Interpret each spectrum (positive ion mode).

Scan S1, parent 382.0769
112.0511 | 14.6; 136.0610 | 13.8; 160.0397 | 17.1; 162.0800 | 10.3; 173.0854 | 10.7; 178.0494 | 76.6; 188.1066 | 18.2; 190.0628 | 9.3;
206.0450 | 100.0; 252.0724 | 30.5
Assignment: C16H16NO10+; most likely C16H15NO10 as [M+H]+. No structure assigned. Confidence 0.94. Elutes at 55 s.
Peak formulas, by exact mass: 136.0610 C4H10NO4+; 160.0397 C9H6NO2+; 178.0494 C9H8NO3+; 188.1066 C12H14NO+; 206.0450 C10H8NO4+

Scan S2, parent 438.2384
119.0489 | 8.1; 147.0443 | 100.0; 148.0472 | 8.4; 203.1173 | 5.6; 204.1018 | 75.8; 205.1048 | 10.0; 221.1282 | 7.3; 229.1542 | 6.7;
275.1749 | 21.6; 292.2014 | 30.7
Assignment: Formula C25H31N3O4, ion [M+H]+. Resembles Dicoumaroyl Spermidine (O=C(C=Cc1ccc(O)cc1)NCCCCNCCCNC(=O)C=Cc1ccc(O)cc1) but not peak for peak; possibly an isomer. Elutes at 119 s.
Peak formulas, by exact mass: 119.0489 C8H7O+; 147.0443 C9H7O2+; 203.1173 C12H15N2O+; 204.1018 C12H14NO2+; 221.1282 C12H17N2O2+; 275.1749 C16H23N2O2+; 292.2014 C16H26N3O2+

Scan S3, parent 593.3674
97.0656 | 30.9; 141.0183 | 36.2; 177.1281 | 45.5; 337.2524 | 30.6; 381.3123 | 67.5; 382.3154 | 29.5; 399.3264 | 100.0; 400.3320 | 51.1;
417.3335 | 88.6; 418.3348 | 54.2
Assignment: Composition C33H53O9+; not identified further. Confidence 0.92. Elutes at 171 s.
Peak formulas, by exact mass: 97.0656 C6H9O+; 141.0183 C6H5O4+; 177.1281 C12H17O+; 337.2524 C24H33O+; 399.3264 C27H43O2+; 400.3320 C27H44O2+•; 417.3335 C27H45O3+

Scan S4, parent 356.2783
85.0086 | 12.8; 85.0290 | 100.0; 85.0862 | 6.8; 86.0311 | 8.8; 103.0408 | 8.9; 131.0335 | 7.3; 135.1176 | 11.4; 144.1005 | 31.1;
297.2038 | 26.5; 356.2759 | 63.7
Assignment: Level 3: CAR 13:1 | C20H37NO4 | [M+H]+. Elutes at 180 s.
Peak formulas, by exact mass: 85.0290 C4H5O2+; 131.0335 C5H7O4+; 135.1176 C10H15+; 356.2759 C20H38NO4+ precursor

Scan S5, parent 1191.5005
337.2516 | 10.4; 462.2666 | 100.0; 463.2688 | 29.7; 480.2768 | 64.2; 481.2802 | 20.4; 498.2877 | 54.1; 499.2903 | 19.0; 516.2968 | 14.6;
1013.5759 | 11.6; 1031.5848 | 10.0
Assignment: No confident match or formula. Elutes at 124 s.

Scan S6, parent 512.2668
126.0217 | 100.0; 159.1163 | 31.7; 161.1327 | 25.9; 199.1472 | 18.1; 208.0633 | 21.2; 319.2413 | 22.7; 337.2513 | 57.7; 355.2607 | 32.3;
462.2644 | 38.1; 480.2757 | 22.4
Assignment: Composition C26H42NO7S+; not identified further. Confidence 0.99. Elutes at 128 s.
Peak formulas, by exact mass: 126.0217 C2H8NO3S+; 159.1163 C12H15+; 161.1327 C12H17+; 199.1472 C15H19+; 208.0633 C7H14NO4S+; 319.2413 C24H31+; 337.2513 C24H33O+; 355.2607 C24H35O2+

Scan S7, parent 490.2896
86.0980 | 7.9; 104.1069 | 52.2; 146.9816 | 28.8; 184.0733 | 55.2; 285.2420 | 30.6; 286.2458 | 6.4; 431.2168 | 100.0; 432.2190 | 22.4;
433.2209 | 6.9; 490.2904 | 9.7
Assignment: C22H46NO7P, [M+Na]+: LPC 14:0 or an isomer (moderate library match). The spectrum gives chain length, not branching or attachment site. Elutes at 183 s.
Peak formulas, by exact mass: 104.1069 C5H14NO+; 146.9816 C2H5NaO4P+; 285.2420 C17H33O3+; 431.2168 C19H37NaO7P+; 490.2904 C22H46NNaO7P+ precursor

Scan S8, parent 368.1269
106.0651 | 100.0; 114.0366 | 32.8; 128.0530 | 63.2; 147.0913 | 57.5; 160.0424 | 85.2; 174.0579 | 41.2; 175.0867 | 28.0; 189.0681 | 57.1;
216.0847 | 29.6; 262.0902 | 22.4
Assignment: C16H22N3O5S+; most likely C16H21N3O5S as [M+H]+. No structure assigned. Confidence 0.95. Elutes at 79 s.
Peak formulas, by exact mass: 106.0651 C7H8N+; 114.0366 C5H8NS+; 128.0530 C6H10NS+; 147.0913 C9H11N2+; 160.0424 C6H10NO2S+; 174.0579 C7H12NO2S+; 175.0867 C10H11N2O+; 189.0681 C7H13N2O2S+; 216.0847 C13H14NS+; 262.0902 C14H16NO2S+
Candidates for C16H21N3O5S [M+H]+, with the chance of each: 0.48 CC1(C)SC(C(NC(=O)C(N)c2ccccc2)C(=O)O)NC1C(=O)O; 0.52 none of these

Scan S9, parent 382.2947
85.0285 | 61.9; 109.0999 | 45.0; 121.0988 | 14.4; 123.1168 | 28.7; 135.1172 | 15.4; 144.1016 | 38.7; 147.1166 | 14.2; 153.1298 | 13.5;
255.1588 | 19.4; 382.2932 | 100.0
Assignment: Composition C22H40NO4+; not identified further. Confidence 1.00. Elutes at 183 s.
Peak formulas, by exact mass: 85.0285 C4H5O2+; 123.1168 C9H15+; 135.1172 C10H15+; 144.1016 C7H14NO2+; 147.1166 C11H15+; 255.1588 C14H23O4+; 382.2932 C22H40NO4+ precursor

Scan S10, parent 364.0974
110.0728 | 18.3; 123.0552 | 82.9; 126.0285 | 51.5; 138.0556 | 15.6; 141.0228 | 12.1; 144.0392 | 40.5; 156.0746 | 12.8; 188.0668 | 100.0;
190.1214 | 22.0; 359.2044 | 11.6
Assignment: C12H18N3O10+; most likely C12H17N3O10 as [M+H]+. No structure assigned. Class: Organooxygen compounds. Confidence 0.92. Elutes at 33 s.
Peak formulas, by exact mass: 123.0552 C6H7N2O+; 138.0556 C7H8NO2+; 188.0668 C6H10N3O4+
Candidates for C12H17N3O10 [M+H]+, with the chance of each: 0.48 O=C(O)C1OC(OCCn2c([N+](=O)[O-])cnc2CO)C(O)C(O)C1O; 0.08 O=C(O)C1OC(OCc2ncc([N+](=O)[O-])n2CCO)C(O)C(O)C1O (in silico); 0.44 none of these

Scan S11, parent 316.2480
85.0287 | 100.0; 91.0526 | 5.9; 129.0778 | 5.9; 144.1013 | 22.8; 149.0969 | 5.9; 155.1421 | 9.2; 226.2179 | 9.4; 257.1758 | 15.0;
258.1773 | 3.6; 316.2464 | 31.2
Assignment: acylcarnitine; CAR 10:0; C17H33NO4; [M+H]+. Elutes at 156 s.
Peak formulas, by exact mass: 85.0287 C4H5O2+; 144.1013 C7H14NO2+; 149.0969 C10H13O+; 155.1421 C10H19O+; 257.1758 C14H25O4+; 316.2464 C17H34NO4+ precursor

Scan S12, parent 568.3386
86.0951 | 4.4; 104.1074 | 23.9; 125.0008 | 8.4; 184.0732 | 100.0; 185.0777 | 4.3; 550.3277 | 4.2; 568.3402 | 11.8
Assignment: [M+H]+ of LPC 22:6, C30H50NO7P (rule-based lipid annotation). Elutes at 202 s.
Peak formulas, by exact mass: 104.1074 C5H14NO+; 184.0732 C5H15NO4P+; 550.3277 C30H49NO6P+; 568.3402 C30H51NO7P+ precursor

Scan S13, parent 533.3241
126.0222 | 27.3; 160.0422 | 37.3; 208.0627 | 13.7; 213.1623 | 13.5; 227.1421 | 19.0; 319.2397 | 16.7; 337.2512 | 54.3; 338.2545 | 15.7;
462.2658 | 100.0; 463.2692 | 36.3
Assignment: Level 3: C26H45NO7S | [M+NH4]+ | Taurocholic acid or isomer | C(CC(C)C1CCC2C3C(O)CC4CC(O)CCC4(C)C3CC(O)C12C)C(=O)NCCS(=O)(=O)O. Elutes at 135 s.
Peak formulas, by exact mass: 126.0222 C2H8NO3S+; 213.1623 C16H21+; 227.1421 C16H19O+; 462.2658 C26H40NO4S+

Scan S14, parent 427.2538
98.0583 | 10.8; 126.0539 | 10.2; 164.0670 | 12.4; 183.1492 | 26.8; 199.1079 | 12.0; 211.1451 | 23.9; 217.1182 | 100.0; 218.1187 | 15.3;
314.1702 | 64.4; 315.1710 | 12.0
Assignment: C20H35N4O6+; most likely C20H34N4O6 as [M+H]+. No structure assigned. Confidence 0.93. Elutes at 99 s.
Peak formulas, by exact mass: 164.0670 C4H10N3O4+; 183.1492 C10H19N2O+; 199.1079 C9H15N2O3+; 211.1451 C11H19N2O2+; 217.1182 C9H17N2O4+; 314.1702 C14H24N3O5+
Candidates for C20H34N4O6 [M+H]+, with the chance of each: 0.12 CC(C)CC(N)C(=O)N1CCCC1C(=O)N1CCCC1C(=O)NC(C(=O)O)C(C)O (in silico); 0.08 CCC(C)C(N)C(=O)N1CCCC1C(=O)N1CCCC1C(=O)NC(C(=O)O)C(C)O (in silico); 0.80 none of these

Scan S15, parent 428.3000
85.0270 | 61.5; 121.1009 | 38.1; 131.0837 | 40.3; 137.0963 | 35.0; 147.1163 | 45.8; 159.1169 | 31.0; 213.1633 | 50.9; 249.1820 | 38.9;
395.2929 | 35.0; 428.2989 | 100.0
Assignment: Level 3: CAR 16:2;O2 | C23H41NO6 | [M+H]+. Elutes at 153 s.
Peak formulas, by exact mass: 121.1009 C9H13+; 137.0963 C9H13O+; 147.1163 C11H15+; 159.1169 C12H15+; 213.1633 C16H21+; 428.2989 C23H42NO6+ precursor

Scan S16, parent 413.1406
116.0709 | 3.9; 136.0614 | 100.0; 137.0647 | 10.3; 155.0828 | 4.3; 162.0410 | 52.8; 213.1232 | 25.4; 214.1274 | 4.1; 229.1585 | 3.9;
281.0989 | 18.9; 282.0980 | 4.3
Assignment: [M+H]+ of C15H20N6O8. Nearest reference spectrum N6-Threonylcarbamoyladenosine, CC(O)C(NC(=O)Nc1ncnc2c1ncn2C1OC(CO)C(O)C1O)C(=O)O; the fit is partial, so an isomer is as likely. Elutes at 104 s.
Peak formulas, by exact mass: 136.0614 C5H6N5+; 162.0410 C6H4N5O+; 281.0989 C10H13N6O4+

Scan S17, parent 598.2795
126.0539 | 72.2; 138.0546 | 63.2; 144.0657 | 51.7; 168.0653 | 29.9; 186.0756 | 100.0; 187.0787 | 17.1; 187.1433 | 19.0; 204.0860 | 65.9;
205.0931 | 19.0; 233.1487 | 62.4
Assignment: C24H44N3O14+; most likely C24H43N3O14 as [M+H]+. No structure assigned. Confidence 0.97. Elutes at 48 s.
Peak formulas, by exact mass: 126.0539 C6H8NO2+; 138.0546 C7H8NO2+; 144.0657 C6H10NO3+; 168.0653 C8H10NO3+; 186.0756 C8H12NO4+; 187.1433 C9H19N2O2+; 204.0860 C8H14NO5+; 233.1487 C10H21N2O4+
Candidates for C24H43N3O14 [M+H]+, with the chance of each: 0.08 CCC(C)C(NC(=O)C(N)C(C)OC1OC(CO)C(O)C(OC2OC(CO)C(O)C(O)C2O)C1NC(C)=O)C(=O)O (in silico); 0.04 CC(=O)NC1C(OC(C)C(N)C(=O)NC(CC(C)C)C(=O)O)OC(CO)C(O)C1OC1OC(CO)C(O)C(O)C1O (in silico); 0.88 none of these

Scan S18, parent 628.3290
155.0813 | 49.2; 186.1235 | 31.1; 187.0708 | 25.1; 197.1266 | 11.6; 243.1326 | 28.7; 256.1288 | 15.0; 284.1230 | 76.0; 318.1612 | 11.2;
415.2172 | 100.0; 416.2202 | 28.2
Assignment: C27H46N7O10+; most likely C27H45N7O10 as [M+H]+. No structure assigned. Confidence 0.96. Elutes at 114 s.
Peak formulas, by exact mass: 155.0813 C7H11N2O2+; 186.1235 C8H16N3O2+; 187.0708 C7H11N2O4+; 197.1266 C8H15N5O+•; 284.1230 C12H18N3O5+; 415.2172 C18H31N4O7+
Candidates for C27H45N7O10 [M+H]+, with the chance of each: 0.08 CCC(C)C(NC(=O)C(CCC(=O)O)NC(=O)CNC(=O)C1CCCN1C(=O)C(NC(=O)C(N)CC(N)=O)C(C)C)C(=O)O (in silico); 0.03 CC(C)CC(NC(=O)C(CCC(=O)O)NC(=O)CNC(=O)C1CCCN1C(=O)C(NC(=O)C(N)CC(N)=O)C(C)C)C(=O)O (in silico); 0.89 none of these

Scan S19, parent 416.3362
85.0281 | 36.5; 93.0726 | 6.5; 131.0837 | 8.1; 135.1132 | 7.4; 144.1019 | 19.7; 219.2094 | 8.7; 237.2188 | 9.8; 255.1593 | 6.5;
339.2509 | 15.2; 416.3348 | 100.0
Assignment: Fragments are those of a acylcarnitine. Mass fits CAR 16:0;O, C23H45NO5, as [M+H]+. The places of the oxygens and of any double bond are not determined. Elutes at 164 s.
Peak formulas, by exact mass: 85.0281 C4H5O2+; 144.1019 C7H14NO2+; 219.2094 C16H27+; 339.2509 C20H35O4+; 416.3348 C23H46NO5+ precursor

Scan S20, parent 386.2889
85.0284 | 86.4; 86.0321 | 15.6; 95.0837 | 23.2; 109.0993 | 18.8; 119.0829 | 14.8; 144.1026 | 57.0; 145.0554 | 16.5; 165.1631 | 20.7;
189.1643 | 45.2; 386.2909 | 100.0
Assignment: Level 3: CAR 14:1;O | C21H39NO5 | [M+H]+. Elutes at 168 s.
Peak formulas, by exact mass: 85.0284 C4H5O2+; 144.1026 C7H14NO2+; 165.1631 C12H21+; 189.1643 C14H21+; 386.2909 C21H40NO5+ precursor

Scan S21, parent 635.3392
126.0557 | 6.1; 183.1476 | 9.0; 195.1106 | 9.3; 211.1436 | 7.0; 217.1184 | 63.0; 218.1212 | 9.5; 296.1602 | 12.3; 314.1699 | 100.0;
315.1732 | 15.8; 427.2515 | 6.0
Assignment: C30H47N6O9+; most likely C30H46N6O9 as [M+H]+. No structure assigned. Confidence 0.92. Elutes at 114 s.
Peak formulas, by exact mass: 126.0557 C6H8NO2+; 211.1436 C11H19N2O2+; 296.1602 C14H22N3O4+; 314.1699 C14H24N3O5+
Candidates for C30H46N6O9 [M+H]+, with the chance of each: 0.13 CC(C)CC(NC(=O)C1CCCN1C(=O)C1CCC(=O)N1)C(=O)N1CCCC1C(=O)N1CCCC1C(=O)NC(C(=O)O)C(C)O (in silico); 0.03 CCC(C)C(NC(=O)C1CCCN1C(=O)C1CCC(=O)N1)C(=O)N1CCCC1C(=O)N1CCCC1C(=O)NC(C(=O)O)C(C)O (in silico); 0.84 none of these

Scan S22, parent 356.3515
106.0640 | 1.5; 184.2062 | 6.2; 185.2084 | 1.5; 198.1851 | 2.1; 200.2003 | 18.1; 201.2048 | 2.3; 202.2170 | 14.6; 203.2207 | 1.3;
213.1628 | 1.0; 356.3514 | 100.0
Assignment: Composition C22H46NO2+; not identified further. Confidence 0.98. Elutes at 145 s.
Peak formulas, by exact mass: 184.2062 C12H26N+; 198.1851 C12H24NO+; 200.2003 C12H26NO+; 202.2170 C12H28NO+; 356.3514 C22H46NO2+ precursor

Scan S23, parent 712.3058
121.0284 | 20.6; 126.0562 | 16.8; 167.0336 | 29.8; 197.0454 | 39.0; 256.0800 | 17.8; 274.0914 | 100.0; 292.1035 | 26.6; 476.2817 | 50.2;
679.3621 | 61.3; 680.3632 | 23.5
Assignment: Not annotated. Elutes at 49 s.

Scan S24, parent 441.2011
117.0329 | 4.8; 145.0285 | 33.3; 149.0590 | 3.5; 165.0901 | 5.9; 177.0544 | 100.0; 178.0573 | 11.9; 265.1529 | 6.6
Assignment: C24H28N2O6, [M+H]+: Diferuloyl putrescine or an isomer (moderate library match). COc1cc(C=CC(=O)NCCCCNC(=O)C=Cc2ccc(O)c(OC)c2)ccc1O. Elutes at 132 s.
Peak formulas, by exact mass: 117.0329 C8H5O+; 145.0285 C9H5O2+; 149.0590 C9H9O2+; 177.0544 C10H9O3+; 265.1529 C14H21N2O3+

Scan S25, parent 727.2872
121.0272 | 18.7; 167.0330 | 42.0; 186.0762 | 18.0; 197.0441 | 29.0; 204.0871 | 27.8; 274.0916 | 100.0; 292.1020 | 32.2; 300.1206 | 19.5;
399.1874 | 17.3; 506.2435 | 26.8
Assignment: Unassigned. Elutes at 39 s.

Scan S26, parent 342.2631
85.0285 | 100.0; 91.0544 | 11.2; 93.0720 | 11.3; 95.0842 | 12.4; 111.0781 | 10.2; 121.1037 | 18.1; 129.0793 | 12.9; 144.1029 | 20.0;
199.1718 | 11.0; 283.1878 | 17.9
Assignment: Lipid: CAR 12:1 (C19H35NO4, [M+H]+). Elutes at 166 s.
Peak formulas, by exact mass: 85.0285 C4H5O2+; 91.0544 C7H7+

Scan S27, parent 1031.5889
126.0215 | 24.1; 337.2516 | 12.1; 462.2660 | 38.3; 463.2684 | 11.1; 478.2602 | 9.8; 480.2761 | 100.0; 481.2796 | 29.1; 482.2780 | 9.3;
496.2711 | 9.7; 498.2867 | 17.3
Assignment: Composition C52H91N2O14S2+; not identified further. Class: Steroids and steroid derivatives. Confidence 1.00. Elutes at 129 s.
Peak formulas, by exact mass: 126.0215 C2H8NO3S+
Candidates for C26H45NO7S [2M+H]+, with the chance of each: 0.30 taurohyocholic acid, CC(CCC(=O)NCCS(=O)(=O)O)C1CCC2C3C(O)C(O)C4CC(O)CCC4(C)C3CCC12C; 0.70 none of these

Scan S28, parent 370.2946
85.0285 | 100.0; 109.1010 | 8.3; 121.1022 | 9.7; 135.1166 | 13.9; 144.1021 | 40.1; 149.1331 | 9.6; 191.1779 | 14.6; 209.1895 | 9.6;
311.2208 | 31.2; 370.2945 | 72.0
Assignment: Level 3: CAR 14:1 | C21H39NO4 | [M+H]+. Elutes at 194 s.
Peak formulas, by exact mass: 85.0285 C4H5O2+; 109.1010 C8H13+; 135.1166 C10H15+; 144.1021 C7H14NO2+; 149.1331 C11H17+; 209.1895 C14H25O+; 311.2208 C18H31O4+; 370.2945 C21H40NO4+ precursor

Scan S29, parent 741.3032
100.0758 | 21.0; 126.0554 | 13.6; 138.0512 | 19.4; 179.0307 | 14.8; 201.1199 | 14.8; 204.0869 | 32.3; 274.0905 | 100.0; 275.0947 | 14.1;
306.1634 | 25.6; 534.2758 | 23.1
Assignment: Not annotated. Elutes at 75 s.

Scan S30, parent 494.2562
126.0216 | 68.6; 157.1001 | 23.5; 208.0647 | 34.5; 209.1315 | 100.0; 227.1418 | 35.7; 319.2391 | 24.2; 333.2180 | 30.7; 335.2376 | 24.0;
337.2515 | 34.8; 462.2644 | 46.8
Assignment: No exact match. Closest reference: Taurocholic acid, CC(CCC(=O)NCCS(=O)(=O)O)C1CCC2C3C(O)CC4CC(O)CCC4(C)C3CC(O)C12C ([M+H-2H2O]+ 480.2778), shifted by +13.9793 (+O -H2). 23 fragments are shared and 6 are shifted. That gives C26H40NO6S+. The link is tentative. Elutes at 134 s.
Peak formulas, by exact mass: 126.0216 C2H8NO3S+; 157.1001 C12H13+; 208.0647 C7H14NO4S+; 209.1315 C16H17+; 227.1418 C16H19O+; 337.2515 C24H33O+

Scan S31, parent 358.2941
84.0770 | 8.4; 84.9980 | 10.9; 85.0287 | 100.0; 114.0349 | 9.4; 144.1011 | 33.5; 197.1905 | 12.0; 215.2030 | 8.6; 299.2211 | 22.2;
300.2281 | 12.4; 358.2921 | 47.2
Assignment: CAR 13:0, C20H39NO4, [M+H]+; acylcarnitine by its class-specific fragments. Elutes at 200 s.
Peak formulas, by exact mass: 85.0287 C4H5O2+; 144.1011 C7H14NO2+; 197.1905 C13H25O+; 299.2211 C17H31O4+; 358.2921 C20H40NO4+ precursor

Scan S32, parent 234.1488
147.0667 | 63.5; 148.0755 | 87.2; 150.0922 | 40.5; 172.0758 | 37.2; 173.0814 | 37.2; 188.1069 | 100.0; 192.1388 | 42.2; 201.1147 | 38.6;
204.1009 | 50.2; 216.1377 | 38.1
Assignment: Composition C14H20NO2+; not identified further. Confidence 0.99. Elutes at 119 s.
Peak formulas, by exact mass: 148.0755 C9H10NO+; 150.0922 C9H12NO+; 172.0758 C11H10NO+; 188.1069 C12H14NO+; 192.1388 C12H18NO+; 201.1147 C13H15NO+•; 204.1009 C12H14NO2+; 216.1377 C14H18NO+

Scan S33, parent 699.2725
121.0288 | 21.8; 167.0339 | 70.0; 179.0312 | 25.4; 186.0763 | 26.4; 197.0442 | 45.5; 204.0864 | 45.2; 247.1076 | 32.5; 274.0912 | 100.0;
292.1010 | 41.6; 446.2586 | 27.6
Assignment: No confident match or formula. Elutes at 96 s.

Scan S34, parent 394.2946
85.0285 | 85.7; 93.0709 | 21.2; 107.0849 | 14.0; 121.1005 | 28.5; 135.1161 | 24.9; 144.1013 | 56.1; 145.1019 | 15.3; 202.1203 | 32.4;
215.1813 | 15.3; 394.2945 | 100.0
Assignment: Composition C23H40NO4+; not identified further. Class: Fatty Acyls. Confidence 1.00. Elutes at 197 s.
Peak formulas, by exact mass: 85.0285 C4H5O2+; 107.0849 C8H11+; 121.1005 C9H13+; 135.1161 C10H15+; 144.1013 C7H14NO2+; 394.2945 C23H40NO4+ precursor

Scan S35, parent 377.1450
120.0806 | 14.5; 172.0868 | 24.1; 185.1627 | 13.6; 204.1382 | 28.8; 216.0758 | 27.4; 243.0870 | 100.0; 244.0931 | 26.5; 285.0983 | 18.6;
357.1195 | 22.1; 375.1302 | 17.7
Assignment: Riboflavin, Cc1cc2nc3c(=O)[nH]c(=O)nc-3n(CC(O)C(O)C(O)CO)c2cc1C or a close isomer (C17H20N4O6, [M+H]+). Confidence 0.97. Elutes at 114 s.
Peak formulas, by exact mass: 120.0806 C8H10N+; 172.0868 C10H10N3+; 204.1382 C13H18NO+; 216.0758 C11H10N3O2+; 285.0983 C14H13N4O3+
Candidates for C17H20N4O6 [M+H]+, with the chance of each: 0.48 Riboflavin, Cc1cc2nc3c(=O)[nH]c(=O)nc-3n(CC(O)C(O)C(O)CO)c2cc1C; 0.07 Cc1cc2nc3[nH]c(=O)n(CC(O)C(O)C(O)CO)c(=O)c3nc2cc1C; 0.06 Cc1cc(CC(O)C(O)C(O)CO)c2nc3[nH]c(=O)[nH]c(=O)c3nc2c1C; 0.06 Cc1cc2nc3c(=O)[nH]c(=O)[nH]c3nc2cc1CCC(O)C(O)C(O)CO; 0.33 none of these

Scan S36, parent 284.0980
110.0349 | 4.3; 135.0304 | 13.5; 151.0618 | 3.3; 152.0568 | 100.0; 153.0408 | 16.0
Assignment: C10H14N5O5+; most likely C10H13N5O5 as [M+H]+. No structure assigned. Confidence 1.00. Elutes at 31 s.
Peak formulas, by exact mass: 110.0349 C4H4N3O+; 135.0304 C5H3N4O+; 152.0568 C5H6N5O+; 153.0408 C5H5N4O2+
Candidates for C10H13N5O5 [M+H]+, with the chance of each: 0.43 Guanosine, Nc1nc2c(ncn2C2OC(CO)C(O)C2O)c(=O)[nH]1; 0.57 none of these

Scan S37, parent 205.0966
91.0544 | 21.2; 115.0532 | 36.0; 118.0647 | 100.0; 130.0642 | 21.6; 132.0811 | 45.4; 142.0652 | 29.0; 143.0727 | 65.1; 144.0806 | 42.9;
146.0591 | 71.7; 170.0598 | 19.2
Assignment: C11H12N2O2, [M+H]+: Tryptophan or an isomer (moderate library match). NC(Cc1c[nH]c2ccccc12)C(=O)O. Elutes at 67 s.
Peak formulas, by exact mass: 91.0544 C7H7+; 115.0532 C9H7+; 118.0647 C8H8N+; 130.0642 C9H8N+; 132.0811 C9H10N+; 142.0652 C10H8N+; 143.0727 C10H9N+•; 144.0806 C10H10N+; 146.0591 C9H8NO+; 170.0598 C11H8NO+

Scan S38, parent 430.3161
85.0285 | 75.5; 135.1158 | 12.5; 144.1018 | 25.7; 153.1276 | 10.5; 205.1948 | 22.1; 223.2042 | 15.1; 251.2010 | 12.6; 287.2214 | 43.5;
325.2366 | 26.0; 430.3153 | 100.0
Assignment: acylcarnitine; CAR 16:1;O2; C23H43NO6; [M+H]+. Only the carbons, unsaturation and extra oxygens of the chain are known. Elutes at 161 s.
Peak formulas, by exact mass: 85.0285 C4H5O2+; 135.1158 C10H15+; 144.1018 C7H14NO2+; 153.1276 C10H17O+; 205.1948 C15H25+; 223.2042 C15H27O+; 251.2010 C16H27O2+; 287.2214 C16H31O4+; 325.2366 C19H33O4+; 430.3153 C23H44NO6+ precursor

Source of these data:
Species: Mus musculus
Instrument: impact
Genotype: ApoE knockout
Material: feces
Title: ApoE-Knockout Mice Hypoxia Antibiotics
Tags: Fecal, Mouse, Hypoxia
